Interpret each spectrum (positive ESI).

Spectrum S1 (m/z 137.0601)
55.0184 4
67.0546 8 C5H7+ (loss of C3H2O2)
79.0545 18 C6H7+ (loss of C2H2O2)
81.0701 68 C6H9+ (loss of C2O2)
82.0654 3
82.0735 4
91.0543 33 C7H7+ (loss of CH2O2)
92.0578 2
93.0699 11 C7H9+ (loss of CO2)
95.0492 6 C6H7O+ (loss of C2H2O)
95.0857 2
108.0447 2
109.0650 100 C7H9O+ (loss of CO)
110.0604 8
110.0684 9
119.0494 16 C8H7O+ (loss of H2O)
120.0447 4
121.0400 8
121.0650 4
128.9511 4
137.0602 33 C8H9O2+ precursor
Ion formula C8H9O2+; adduct and structure open. Retention 1.5 min.

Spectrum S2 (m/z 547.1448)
69.0339 7 C4H5O+
81.0337 100 C5H5O+
82.0370 6
99.0440 7 C5H7O2+
127.0505 28 C5H7N2O2+
161.0597 4
207.0768 10 C10H11N2O3+
225.0871 24 C10H13N2O4+
226.0904 3
Ion formula C20H28N4O12P+; adduct and structure open. Another ion of the same compound would help confirm this. Retention 1.6 min.

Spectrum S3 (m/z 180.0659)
73.0287 5 C3H5O2+
85.0285 10 C4H5O2+ (loss of C5H5NO)
106.0652 9 C7H8N+ (loss of C2H2O3)
108.0445 38 C6H6NO+ (loss of C3H4O2)
111.0443 9 C6H7O2+ (loss of C3H3NO)
111.9686 15
120.0810 51
121.0651 8 C8H9O+ (loss of CHNO2)
121.0844 4
127.0392 6 C6H7O3+ (loss of C3H3N)
129.9792 4
134.0604 34 C8H8NO+ (loss of CH2O2)
134.0968 3
135.0444 8 C8H7O2+ (loss of CH3NO)
137.1077 3
139.9637 4
152.0709 21 C8H10NO2+ (loss of CO)
162.0551 60 C9H8NO2+ (loss of H2O)
162.0762 3
163.0392 13 C9H7O3+ (loss of NH3)
163.0582 5
180.0658 100 C9H10NO3+ precursor
Ion formula C9H10NO3+; adduct and structure open. Retention 1.6 min.
Ranked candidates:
- 2-[2-formyl-5-(hydroxymethyl)pyrrol-1-yl]propanoic acid, CC(C(=O)O)n1c(C=O)ccc1CO as [M+H-H2O]+ (in silico), p=0.12
- CC1C(=O)OCc2ccc(C=O)n21 as [M+H]+, p=0.08
- other, p=0.80

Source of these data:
Sample origin: Homo sapiens
Instrument: Q Exactive
Study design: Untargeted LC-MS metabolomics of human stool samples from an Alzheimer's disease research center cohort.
Material: stool
Dataset: U19 Stanford ADRC Samples
Accession: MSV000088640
